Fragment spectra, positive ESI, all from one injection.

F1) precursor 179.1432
67.0542:18.82%(C5H7+ (loss of C7H12O)) 79.0542:15.56%(C6H7+ (loss of C6H12O)) 81.0698:59.67%(C6H9+ (loss of C6H10O)) 91.0541:20.90%(C7H7+ (loss of C5H12O)) 93.0697:22.35%(C7H9+ (loss of C5H10O)) 95.0855:53.71%(C7H11+ (loss of C5H8O)) 97.0647:14.36%(C6H9O+ (loss of C6H10)) 105.0698:25.88%(C8H9+ (loss of C4H10O)) 107.0854:12.24%(C8H11+ (loss of C4H8O)) 119.0855:39.50%(C9H11+ (loss of C3H8O)) 133.1012:30.03%(C10H13+ (loss of C2H6O)) 135.1167:26.78%(C10H15+ (loss of C2H4O)) 161.1324:77.10%(C12H17+ (loss of H2O)) 179.1429:100.00%(C12H19O+ (precursor))
Call: Level 3: related to the [M+H-2H2O]+ ion of 12-Hydroxy lauric acid, O=C(O)CCCCCCCCCCCO, with -H2 (-2.0157 Da). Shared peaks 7, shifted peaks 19. Ion formula C12H19O+. The link is tentative. Eluted at 4.7 min.

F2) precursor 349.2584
55.0545:30.20%(C4H7+) 67.0543:52.25%(C5H7+) 69.0699:32.52%(C5H9+) 79.0542:38.45%(C6H7+) 81.0698:74.07%(C6H9+) 85.0646:24.69%(C5H9O+) 93.0698:52.29%(C7H9+) 95.0855:59.13%(C7H11+) 107.0854:39.43%(C8H11+) 121.1011:44.51%(C9H13+) 135.1167:38.18%(C10H15+) 277.2158:100.00% 295.2263:57.57%(C18H31O3+ (loss of 3 H2O)) 296.0997:44.02%
Call: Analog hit: FA 18:1;O2 | [M+H]+ | delta +34.0055 | +H2O2. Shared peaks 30, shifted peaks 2. Ion C18H37O6+, neutral C18H36O6. The link is tentative. Eluted at 4.7 min.

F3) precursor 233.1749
55.0545:24.10%(C4H7+ (loss of C8H18O4)) 67.0543:27.20%(C5H7+ (loss of C7H18O4)) 69.0699:27.64%(C5H9+ (loss of C7H16O4)) 81.0698:75.44%(C6H9+ (loss of C6H16O4)) 83.0854:20.35%(C6H11+ (loss of C6H14O4)) 85.0647:23.10%(C5H9O+ (loss of C7H16O3)) 95.0855:100.00%(C7H11+ (loss of C5H14O4)) 97.0647:21.92%(C6H9O+ (loss of C6H16O3)) 105.0699:23.67%(C8H9+ (loss of C4H16O4)) 119.0855:37.72%(C9H11+ (loss of C3H14O4)) 133.1012:28.71%(C10H13+ (loss of C2H12O4)) 161.1324:87.94%(C12H17+ (loss of H8O4)) 179.1429:70.80%(C12H19O+ (loss of 3 H2O)) 197.1534:50.78%(C12H21O2+ (loss of 2 H2O))
Call: Likely formula C12H24O4 ([M+H]+, ion C12H25O4+). Eluted at 4.7 min.
Chance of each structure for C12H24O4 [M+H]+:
- 0.04 11,12-dihydroxydodecanoic acid, O=C(O)CCCCCCCCCC(O)CO
- 0.03 O=C(O)CCCCC(O)CCCCCCO (in silico)
- 0.03 O=C(O)CCCCCC(O)CCCCCO (in silico)
- 0.90 not listed

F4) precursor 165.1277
67.0542:32.32%(C5H7+ (loss of C6H10O)) 79.0542:25.20%(C6H7+ (loss of C5H10O)) 81.0699:55.13%(C6H9+ (loss of C5H8O)) 91.0541:42.02%(C7H7+ (loss of C4H10O)) 93.0697:32.79%(C7H9+ (loss of C4H8O)) 95.0857:25.24%(C7H11+ (loss of C4H6O)) 97.0646:19.90%(C6H9O+ (loss of C5H8)) 105.0698:51.71%(C8H9+ (loss of C3H8O)) 107.0854:19.64%(C8H11+ (loss of C3H6O)) 119.0856:54.83%(C9H11+ (loss of C2H6O)) 120.0809:27.22% 121.1011:39.11%(C9H13+ (loss of C2H4O)) 147.1167:76.46%(C11H15+ (loss of H2O)) 165.1273:100.00%(C11H17O+ (precursor))
Call: Level 4: C11H17O+. Eluted at 4.7 min.

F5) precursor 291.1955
55.0544:27.78%(C4H7+) 67.0543:32.23%(C5H7+) 79.0542:33.64%(C6H7+) 81.0698:57.67%(C6H9+) 91.0541:35.11%(C7H7+) 93.0699:31.05%(C7H9+ (loss of C11H18O3)) 95.0856:29.91%(C7H11+ (loss of C11H16O3)) 105.0698:28.05%(C8H9+ (loss of C10H18O3)) 107.0855:26.17%(C8H11+ (loss of C10H16O3)) 109.0648:37.65%(C7H9O+ (loss of C11H18O2)) 135.0802:24.58%(C9H11O+ (loss of C9H16O2)) 149.0956:25.42%(C10H13O+ (loss of C8H14O2)) 273.1848:41.36%(C18H25O2+ (loss of H2O)) 291.1951:100.00%(C18H27O3+ (precursor))
Call: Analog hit: FA 18:3;O2 | [M+H-H2O]+ | delta -2.0157 | -H2. 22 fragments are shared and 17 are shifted. Ion formula C18H27O3+. The link is tentative. Eluted at 4.7 min.

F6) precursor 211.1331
67.0543:33.23%(C5H7+ (loss of C7H12O3)) 69.0699:21.04%(C5H9+ (loss of C7H10O3)) 79.0542:28.27%(C6H7+ (loss of C6H12O3)) 81.0698:87.60%(C6H9+ (loss of C6H10O3)) 91.0542:42.97%(C7H7+ (loss of C5H12O3)) 97.0648:20.51%(C6H9O+ (loss of C6H10O2)) 105.0698:46.34%(C8H9+ (loss of C4H10O3)) 119.0855:45.48%(C9H11+ (loss of C3H8O3)) 121.1011:23.73%(C9H13+ (loss of C3H6O3)) 123.1167:32.15%(C9H15+ (loss of C3H4O3)) 147.1167:100.00%(C11H15+ (loss of CH2O2 + H2O)) 157.1011:30.00%(C12H13+ (loss of 3 H2O)) 165.1272:26.81%(C11H17O+ (loss of CH2O2)) 175.1116:31.15%(C12H15O+ (loss of 2 H2O))
Call: Ion formula C12H19O3+; adduct and structure open. May be an in-source fragment. Eluted at 4.7 min.

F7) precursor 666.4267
59.0493:100.00%(C3H7O+) 70.0651:9.91% 73.0646:5.62%(C4H9O+) 84.0806:3.89% 86.0963:7.14% 87.0440:9.83%(C4H7O2+) 89.0596:76.90%(C4H9O2+) 103.0753:73.68%(C5H11O2+) 117.0911:4.30%(C6H13O2+) 133.0858:41.82%(C6H13O3+) 147.1015:30.22%(C7H15O3+) 177.1122:18.29%(C8H17O4+) 649.3967:6.51% 666.4252:7.32%(C29H64NO15+ (precursor))
Call: Likely formula C29H60O15 ([M+NH4]+, ion C29H64NO15+). Eluted at 4.8 min.
Chance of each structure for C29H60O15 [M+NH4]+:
- 0.49 COCCOCCOCCOCCOCCOCCOCCOCCOCCOCCOCCOCCOCCOCCO
- 0.51 not listed

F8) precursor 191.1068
67.0543:18.82%(C5H7+ (loss of C7H8O2)) 79.0541:28.39%(C6H7+ (loss of C6H8O2)) 91.0542:23.69%(C7H7+ (loss of C5H8O2)) 93.0698:33.47%(C7H9+ (loss of C5H6O2)) 107.0854:31.25%(C8H11+ (loss of C4H4O2)) 119.0854:19.47%(C9H11+ (loss of C3H4O2)) 121.1011:26.68%(C9H13+ (loss of C3H2O2)) 131.0855:25.51%(C10H11+ (loss of C2H4O2)) 135.1166:22.30%(C10H15+ (loss of C2O2)) 145.1010:49.29%(C11H13+ (loss of CH2O2)) 149.0960:13.99%(C10H13O+ (loss of C2H2O)) 163.1116:100.00%(C11H15O+ (loss of CO)) 173.0959:34.79%(C12H13O+ (loss of H2O)) 191.1064:90.14%(C12H15O2+ (precursor))
Call: Ion formula C12H15O2+; adduct and structure open. Eluted at 4.8 min.

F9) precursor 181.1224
55.0181:48.12%(C3H3O+ (loss of C8H14O)) 55.0545:22.01%(C4H7+ (loss of C7H10O2)) 67.0543:42.41%(C5H7+ (loss of C6H10O2)) 79.0542:36.18%(C6H7+ (loss of C5H10O2)) 81.0698:26.64%(C6H9+ (loss of C5H8O2)) 83.0490:73.14%(C5H7O+ (loss of C6H10O)) 91.0542:18.52%(C7H7+ (loss of C4H10O2)) 93.0698:56.79%(C7H9+ (loss of C4H8O2)) 107.0855:23.72%(C8H11+ (loss of C3H6O2)) 111.0804:100.00%(C7H11O+ (loss of C4H6O)) 121.1011:35.33%(C9H13+ (loss of C2H4O2)) 135.1167:28.54%(C10H15+ (loss of CH2O2)) 163.1116:37.01%(C11H15O+ (loss of H2O)) 181.1221:61.82%(C11H17O2+ (precursor))
Call: Ion formula C11H17O2+; adduct and structure open. Eluted at 4.8 min.

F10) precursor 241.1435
67.0543:32.08%(C5H7+ (loss of C8H14O4)) 79.0542:40.26%(C6H7+ (loss of C7H14O4)) 81.0698:50.34%(C6H9+ (loss of C7H12O4)) 93.0699:35.52%(C7H9+ (loss of C6H12O4)) 107.0491:28.44%(C7H7O+ (loss of C6H14O3)) 121.0648:64.06%(C8H9O+ (loss of C5H12O3)) 145.1012:33.98%(C11H13+ (loss of C2H8O4)) 159.1167:34.64%(C12H15+ (loss of CH6O4)) 169.1011:26.68%(C13H13+ (loss of H8O4)) 177.1274:29.49%(C12H17O+ (loss of CH2O2 + H2O)) 187.1116:45.39%(C13H15O+ (loss of 3 H2O)) 205.1222:74.90%(C13H17O2+ (loss of 2 H2O)) 223.1327:33.69%(C13H19O3+ (loss of H2O)) 241.1430:100.00%(C13H21O4+ (precursor))
Call: Likely formula C13H20O4 ([M+H]+, ion C13H21O4+). Eluted at 4.8 min.

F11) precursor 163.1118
67.0543:15.39%(C5H7+ (loss of C6H8O)) 79.0541:28.39%(C6H7+ (loss of C5H8O)) 81.0698:25.00%(C6H9+ (loss of C5H6O)) 91.0541:22.50%(C7H7+ (loss of C4H8O)) 93.0698:46.26%(C7H9+ (loss of C4H6O)) 103.0543:14.09%(C8H7+ (loss of C3H8O)) 107.0856:19.73%(C8H11+ (loss of C3H4O)) 117.0698:13.56%(C9H9+ (loss of C2H6O)) 119.0855:16.11%(C9H11+ (loss of C2H4O)) 121.1012:19.58%(C9H13+ (loss of C2H2O)) 131.0489:17.30% 135.1167:23.12%(C10H15+ (loss of CO)) 145.1011:24.87%(C11H13+ (loss of H2O)) 163.1116:100.00%(C11H15O+ (precursor))
Call: Ion formula C11H15O+; adduct and structure open. Co-elutes with F8, which gives this ion as a fragment: possibly formed in the source. Eluted at 4.8 min.

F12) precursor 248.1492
67.0543:12.27%(C5H7+ (loss of C6H15NO5)) 79.0541:16.63%(C6H7+ (loss of C5H15NO5)) 81.0698:8.61%(C6H9+ (loss of C5H13NO5)) 83.0491:9.06%(C5H7O+ (loss of C6H15NO4)) 87.0441:6.71%(C4H7O2+ (loss of C7H15NO3)) 93.0698:22.42%(C7H9+ (loss of C4H13NO5)) 107.0856:18.14%(C8H11+ (loss of C3H11NO5)) 121.1011:79.20%(C9H13+ (loss of C2H9NO5)) 131.0855:18.81%(C10H11+ (loss of CH11NO5)) 149.0960:33.59%(C10H13O+ (loss of CH9NO4)) 167.1065:100.00%(C10H15O2+ (loss of CH7NO3)) 185.1172:33.89%(C10H17O3+ (loss of CH5NO2)) 195.1014:34.67%(C11H15O3+ (loss of 2 H2O + NH3)) 213.1122:18.59%(C11H17O4+ (loss of H2O + NH3))
Call: Likely formula C11H18O5 ([M+NH4]+, ion C11H22NO5+). Eluted at 4.8 min.

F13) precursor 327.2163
55.0545:38.35%(C4H7+) 67.0543:48.58%(C5H7+) 79.0541:50.10%(C6H7+) 81.0698:74.12%(C6H9+) 91.0541:31.98%(C7H7+) 93.0698:50.44%(C7H9+) 95.0855:48.49%(C7H11+) 97.0648:32.69%(C6H9O+) 99.0804:33.86%(C6H11O+) 105.0698:32.03%(C8H9+) 107.0855:38.50%(C8H11+) 123.0804:69.04%(C8H11O+) 273.1841:40.43%(C18H25O2+ (loss of 3 H2O)) 291.1951:100.00%(C18H27O3+ (loss of 2 H2O))
Call: Ion formula C18H31O5+; adduct and structure open. Eluted at 4.9 min.

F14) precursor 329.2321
55.0181:27.44%(C3H3O+) 55.0544:18.97%(C4H7+) 67.0543:27.03%(C5H7+) 79.0542:31.25%(C6H7+) 81.0698:47.61%(C6H9+) 83.0490:19.18%(C5H7O+) 91.0542:20.13%(C7H7+) 93.0698:31.25%(C7H9+) 95.0854:25.51%(C7H11+) 105.0699:20.61%(C8H9+) 107.0854:26.44%(C8H11+) 125.0960:100.00%(C8H13O+) 275.2002:45.68%(C18H27O2+ (loss of 3 H2O)) 293.2102:44.07%(C18H29O3+ (loss of 2 H2O))
Call: Ion formula C18H33O5+; adduct and structure open. Eluted at 4.9 min.

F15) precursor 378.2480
55.0544:44.43%(C4H7+) 67.0543:62.30%(C5H7+) 69.0699:50.88%(C5H9+) 79.0542:56.40%(C6H7+) 81.0698:81.93%(C6H9+) 91.0541:40.48%(C7H7+) 93.0698:70.75%(C7H9+) 95.0854:57.62%(C7H11+) 97.0648:42.11%(C6H9O+) 105.0697:41.46%(C8H9+) 123.0804:38.40%(C8H11O+) 289.1794:84.38%(C18H25O3+ (loss of H11NO4)) 307.1899:100.00%(C18H27O4+ (loss of H9NO3)) 325.1997:56.74%(C18H29O5+ (loss of 2 H2O + NH3))
Call: Likely formula C18H32O7 ([M+NH4]+, ion C18H36NO7+). Eluted at 4.9 min.

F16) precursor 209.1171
55.0181:31.57%(C3H3O+ (loss of C9H14O2)) 67.0543:42.29%(C5H7+ (loss of C7H10O3)) 79.0541:21.95%(C6H7+ (loss of C6H10O3)) 81.0698:29.20%(C6H9+ (loss of C6H8O3)) 83.0490:79.93%(C5H7O+ (loss of C7H10O2)) 93.0698:35.45%(C7H9+ (loss of C5H8O3)) 111.0440:100.00%(C6H7O2+ (loss of C6H10O)) 111.0804:38.70%(C7H11O+ (loss of C5H6O2)) 135.1167:22.91%(C10H15+ (loss of C2H2O3)) 145.1011:22.99%(C11H13+ (loss of CH2O2 + H2O)) 153.1273:24.90%(C10H17O+ (loss of C2O2)) 163.1116:39.92%(C11H15O+ (loss of CH2O2)) 191.1064:28.49%(C12H15O2+ (loss of H2O)) 209.1165:27.81%(C12H17O3+ (precursor))
Call: Ion formula C12H17O3+; adduct and structure open. May be an in-source fragment. Eluted at 4.9 min.

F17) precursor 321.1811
55.0544:32.30%(C4H7+) 81.0697:7.67%(C6H9+) 83.0854:44.29%(C6H11+) 108.0807:100.00%(C7H10N+) 126.0912:37.52%(C7H12NO+ (loss of C10H13NO3)) 136.0756:41.87%(C8H10NO+ (loss of C9H15NO3)) 150.0912:76.71%(C9H12NO+ (loss of C8H13NO3)) 168.1017:69.97%(C9H14NO2+ (loss of C8H11NO2)) 178.0861:39.75%(C10H12NO2+ (loss of C7H13NO2)) 196.0968:24.72%(C10H14NO3+ (loss of C7H11NO)) 275.1749:29.13%(C16H23N2O2+ (loss of CH2O2)) 293.1852:10.39%(C16H25N2O3+ (loss of CO)) 303.1696:41.28%(C17H23N2O3+ (loss of H2O)) 321.1802:15.72%(C17H25N2O4+ (precursor))
Call: Likely formula C17H24N2O4 ([M+H]+, ion C17H25N2O4+). Eluted at 4.9 min.

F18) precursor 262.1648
67.0542:14.11%(C5H7+ (loss of C7H17NO5)) 83.0490:17.08%(C5H7O+ (loss of C7H17NO4)) 93.0698:17.26%(C7H9+ (loss of C5H15NO5)) 111.0440:45.21%(C6H7O2+ (loss of C6H17NO3)) 111.0803:12.89%(C7H11O+ (loss of C5H13NO4)) 121.1012:27.20%(C9H13+ (loss of C3H11NO5)) 135.1167:14.05%(C10H15+ (loss of C2H9NO5)) 153.1272:15.67%(C10H17O+ (loss of C2H7NO4)) 163.1116:36.74%(C11H15O+ (loss of CH9NO4)) 181.1219:37.60%(C11H17O2+ (loss of CH7NO3)) 191.1066:36.60%(C12H15O2+ (loss of H9NO3)) 209.1171:36.65%(C12H17O3+ (loss of 2 H2O + NH3)) 227.1274:100.00%(C12H19O4+ (loss of H2O + NH3)) 245.1378:52.78%(C12H21O5+ (loss of NH3))
Call: Likely formula C12H20O5 ([M+NH4]+, ion C12H24NO5+). Eluted at 4.9 min.
Chance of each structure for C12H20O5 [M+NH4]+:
- 0.30 4-Oxododecanedioic acid, O=C(O)CCCCCCCC(=O)CCC(=O)O
- 0.04 6-Oxododecanedioic acid, O=C(O)CCCCCC(=O)CCCCC(=O)O
- 0.66 not listed

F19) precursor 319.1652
81.0699:4.40%(C6H9+) 95.0853:4.42%(C7H11+) 106.0650:10.82%(C7H8N+) 124.0757:7.78%(C7H10NO+ (loss of C10H13NO3)) 132.0806:5.85%(C9H10N+ (loss of C8H13NO4)) 134.0600:13.06%(C8H8NO+ (loss of C9H15NO3)) 135.0678:5.12% 148.0755:100.00%(C9H10NO+ (loss of C8H13NO3)) 166.0861:80.47%(C9H12NO2+ (loss of C8H11NO2)) 176.0704:6.45%(C10H10NO2+ (loss of C7H13NO2)) 194.0809:42.04%(C10H12NO3+ (loss of C7H11NO)) 273.1593:25.27%(C16H21N2O2+ (loss of CH2O2)) 301.1541:24.34%(C17H21N2O3+ (loss of H2O)) 319.1636:6.14%(C17H23N2O4+ (precursor))
Call: Likely formula C17H22N2O4 ([M+H]+, ion C17H23N2O4+). Eluted at 5.0 min.

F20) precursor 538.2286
57.0337:8.61%(C3H5O+) 69.0335:6.95%(C4H5O+) 71.0491:58.54%(C4H7O+) 83.0490:8.41%(C5H7O+) 85.0283:62.26%(C4H5O2+) 97.0283:15.77%(C5H5O2+) 105.0334:100.00%(C7H5O+) 111.0441:7.33%(C6H7O2+) 123.0440:7.05%(C7H7O2+) 127.0388:6.77%(C6H7O3+) 129.0544:23.29%(C6H9O3+) 147.0649:11.02%(C6H11O4+) 249.0748:7.76%(C13H13O5+) 267.0858:67.38%(C13H15O6+)
Call: Likely formula C26H32O11 ([M+NH4]+, ion C26H36NO11+). Eluted at 5.0 min.

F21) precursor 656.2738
70.0651:100.00%(C4H8N+) 86.0962:3.48% 91.0541:11.26%(C7H7+) 119.0490:9.56%(C8H7O+) 136.0757:86.91%(C8H10NO+) 263.1385:68.95%(C14H19N2O3+) 394.1408:3.16%
Call: Likely formula C32H41N5O8S ([M+H]+, ion C32H42N5O8S+). Eluted at 5.0 min.

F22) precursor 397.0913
81.0698:4.18%(C6H9+) 93.0697:3.87% 97.0282:10.85%(C5H5O2+) 113.0232:33.18%(C5H5O3+) 125.0232:27.39%(C6H5O3+) 147.0440:10.84%(C9H7O2+) 153.0181:55.22%(C7H5O4+) 165.0180:37.30%(C8H5O4+) 183.0288:8.54%(C8H7O5+) 272.1264:12.45% 273.0755:13.01%(C15H13O5+ (loss of C6H4O3)) 273.1277:3.76% 277.0338:100.00%(C13H9O7+ (loss of C8H8O)) 397.0911:28.52%(C21H17O8+ (precursor))
Call: Likely formula C21H16O8 ([M+H]+, ion C21H17O8+). Eluted at 5.0 min.

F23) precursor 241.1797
55.0545:65.33%(C4H7+ (loss of C10H18O3)) 67.0543:54.93%(C5H7+ (loss of C9H18O3)) 69.0699:38.79%(C5H9+ (loss of C9H16O3)) 79.0542:44.58%(C6H7+ (loss of C8H18O3)) 81.0698:65.19%(C6H9+ (loss of C8H16O3)) 93.0698:86.43%(C7H9+ (loss of C7H16O3)) 95.0855:67.09%(C7H11+ (loss of C7H14O3)) 107.0854:48.49%(C8H11+ (loss of C6H14O3)) 109.1012:33.50%(C8H13+ (loss of C6H12O3)) 121.1011:100.00%(C9H13+ (loss of C5H12O3)) 135.1168:32.96%(C10H15+ (loss of C4H10O3)) 177.1637:78.37%(C13H21+ (loss of CH2O2 + H2O)) 205.1586:52.59%(C14H21O+ (loss of 2 H2O)) 223.1690:45.70%(C14H23O2+ (loss of H2O))
Call: Ion formula C14H25O3+; adduct and structure open. Eluted at 5.0 min.

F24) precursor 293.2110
55.0545:40.60%(C4H7+) 67.0543:69.29%(C5H7+) 79.0542:42.19%(C6H7+) 81.0698:70.12%(C6H9+) 91.0542:45.04%(C7H7+) 93.0698:55.08%(C7H9+) 95.0491:41.43%(C6H7O+ (loss of C12H22O2)) 95.0855:85.11%(C7H11+ (loss of C11H18O3)) 107.0855:41.77%(C8H11+ (loss of C10H18O3)) 109.1012:39.04%(C8H13+ (loss of C10H16O3)) 119.0855:39.75%(C9H11+ (loss of C9H18O3)) 151.1116:53.47%(C10H15O+ (loss of C8H14O2)) 275.2000:95.70%(C18H27O2+ (loss of H2O)) 293.2106:100.00%(C18H29O3+ (precursor))
Call: Ion formula C18H29O3+; adduct and structure open. Likely class: Fatty Acyls. Eluted at 5.0 min.

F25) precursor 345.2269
55.0545:13.89%(C4H7+) 57.0337:14.87%(C3H5O+) 67.0543:18.20%(C5H7+) 79.0542:16.91%(C6H7+) 81.0698:21.63%(C6H9+) 91.0541:12.79%(C7H7+) 93.0699:15.88%(C7H9+) 95.0855:23.24%(C7H11+) 99.0805:12.72%(C6H11O+) 107.0854:13.29%(C8H11+) 123.0804:42.85%(C8H11O+) 149.0962:20.04%(C10H13O+ (loss of C8H20O5)) 273.1844:19.03%(C18H25O2+ (loss of H8O4)) 291.1952:100.00%(C18H27O3+ (loss of 3 H2O))
Call: Likely formula C18H32O6 ([M+H]+, ion C18H33O6+). Eluted at 5.0 min.
Chance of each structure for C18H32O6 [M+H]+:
- 0.07 delta14-10-PhytoF, CCC(O)C=CC1OC(C(O)CCCCCCCC(=O)O)CC1O
- 0.06 FA 18:2+4O, CCC(O)C1CC(O)C(C=CC(O)CCCCCCCC(=O)O)O1
- 0.04 delta10-13-PhytoF, CCC1OC(C(O)C=CC(O)CCCCCCCC(=O)O)CC1O
- 0.04 delta14-9-PhytoF, CCC(O)C=CC(O)C1CC(O)C(CCCCCCCC(=O)O)O1
- 0.79 not listed

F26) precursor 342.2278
55.0544:6.32%(C4H7+) 56.0496:13.29%(C3H6N+) 67.0543:10.80%(C5H7+) 69.0698:5.95%(C5H9+) 79.0541:6.02%(C6H7+) 81.0698:6.76%(C6H9+) 91.0542:6.33%(C7H7+) 93.0699:5.67%(C7H9+) 95.0854:5.68%(C7H11+) 109.1011:11.47%(C8H13+) 119.0854:5.52%(C9H11+) 154.1226:100.00%(C9H16NO+ (loss of C9H16O4)) 172.1331:34.96%(C9H18NO2+ (loss of C9H14O3)) 306.2063:6.78%(C18H28NO3+ (loss of 2 H2O))
Call: Likely formula C18H31NO5 ([M+H]+, ion C18H32NO5+). Eluted at 5.1 min.
Chance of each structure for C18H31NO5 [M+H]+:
- 0.12 O=C(O)CCCCCCCC(=O)NCC1(CC(=O)O)CCCCC1 (in silico)
- 0.88 not listed

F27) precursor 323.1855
55.0545:41.24%(C4H7+) 67.0543:45.92%(C5H7+) 79.0542:42.29%(C6H7+) 81.0698:43.26%(C6H9+) 93.0700:44.82%(C7H9+) 95.0855:39.11%(C7H11+) 105.0698:41.67%(C8H9+) 107.0854:37.45%(C8H11+) 135.0801:32.23%(C9H11O+ (loss of C9H16O4)) 175.0748:63.82%(C11H11O2+ (loss of C7H16O3)) 263.1636:37.67%(C16H23O3+ (loss of C2H4O2)) 287.1644:100.00%(C18H23O3+ (loss of 2 H2O)) 305.1745:75.39%(C18H25O4+ (loss of H2O)) 323.1843:49.61%(C18H27O5+ (precursor))
Call: Ion formula C18H27O5+; adduct and structure open. Eluted at 5.1 min.

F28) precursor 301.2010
67.0543:31.08%(C5H7+) 71.0855:28.49%(C5H11+) 79.0542:43.82%(C6H7+) 81.0698:36.69%(C6H9+) 95.0856:30.81%(C7H11+) 99.0802:23.88%(C6H11O+) 105.0699:30.42%(C8H9+ (loss of C8H20O5)) 109.0647:23.12%(C7H9O+ (loss of C9H20O4)) 123.0804:40.75%(C8H11O+ (loss of C8H18O4)) 141.1272:31.74%(C9H17O+ (loss of C7H12O4)) 151.0753:49.85%(C9H11O2+ (loss of C7H18O3)) 169.0858:100.00%(C9H13O3+ (loss of C7H16O2)) 247.1691:27.88%(C16H23O2+ (loss of 3 H2O)) 265.1795:30.49%(C16H25O3+ (loss of 2 H2O))
Call: Likely formula C16H28O5 ([M+H]+, ion C16H29O5+). Eluted at 5.1 min.
Chance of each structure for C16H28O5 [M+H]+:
- 0.10 CCCCCC(=O)CCC1C(O)CC(O)C1CCC(=O)O
- 0.90 not listed

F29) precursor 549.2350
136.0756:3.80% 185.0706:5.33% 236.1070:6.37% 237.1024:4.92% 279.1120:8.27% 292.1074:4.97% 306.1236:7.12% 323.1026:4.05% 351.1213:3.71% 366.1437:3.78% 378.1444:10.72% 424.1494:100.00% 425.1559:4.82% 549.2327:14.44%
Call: No confident match or formula. Eluted at 5.1 min.

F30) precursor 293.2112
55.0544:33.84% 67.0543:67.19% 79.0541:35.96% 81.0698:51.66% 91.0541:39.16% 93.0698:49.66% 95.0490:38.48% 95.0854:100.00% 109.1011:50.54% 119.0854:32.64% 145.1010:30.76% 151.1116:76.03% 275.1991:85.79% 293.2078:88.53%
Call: Not annotated. Eluted at 5.1 min.

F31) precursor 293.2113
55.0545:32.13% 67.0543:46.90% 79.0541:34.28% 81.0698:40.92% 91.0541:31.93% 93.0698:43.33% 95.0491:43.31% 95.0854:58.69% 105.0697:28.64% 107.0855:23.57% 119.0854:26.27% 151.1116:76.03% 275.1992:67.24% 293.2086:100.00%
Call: Not annotated. Eluted at 5.1 min.

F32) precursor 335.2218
55.0545:89.01%(C4H7+) 79.0542:29.98%(C6H7+) 81.0334:28.08%(C5H5O+) 81.0698:20.18%(C6H9+) 83.0491:62.40%(C5H7O+) 91.0541:26.00%(C7H7+) 93.0699:24.71%(C7H9+) 101.0597:100.00%(C5H9O2+) 111.0440:78.47%(C6H7O2+) 121.0648:26.00%(C8H9O+) 129.0546:37.35%(C6H9O3+) 147.0803:27.86%(C10H11O+ (loss of C10H20O3)) 181.0861:21.14%(C10H13O3+ (loss of C10H18O)) 317.2081:23.62%
Call: Ion formula C20H31O4+; adduct and structure open. Eluted at 5.2 min.

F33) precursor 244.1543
55.0544:4.37%(C4H7+ (loss of C8H15NO4)) 67.0542:4.70%(C5H7+ (loss of C7H15NO4)) 79.0541:7.28%(C6H7+ (loss of C6H15NO4)) 81.0698:7.34%(C6H9+ (loss of C6H13NO4)) 93.0698:13.62%(C7H9+ (loss of C5H13NO4)) 95.0854:14.70%(C7H11+ (loss of C5H11NO4)) 107.0488:6.50%(C7H7O+ (loss of C5H15NO3)) 107.0853:9.72%(C8H11+ (loss of C4H11NO4)) 121.1010:5.38%(C9H13+ (loss of C3H9NO4)) 135.1167:21.50%(C10H15+ (loss of C2H7NO4)) 145.1011:11.60%(C11H13+ (loss of CH9NO4)) 163.1116:29.79%(C11H15O+ (loss of CH7NO3)) 181.1223:6.91%(C11H17O2+ (loss of CH5NO2)) 227.1273:100.00%(C12H19O4+ (loss of NH3))
Call: Ion formula C12H22NO4+; adduct and structure open. Eluted at 5.2 min.

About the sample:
Sample origin: Mus musculus
MS platform: Q Exactive
Project: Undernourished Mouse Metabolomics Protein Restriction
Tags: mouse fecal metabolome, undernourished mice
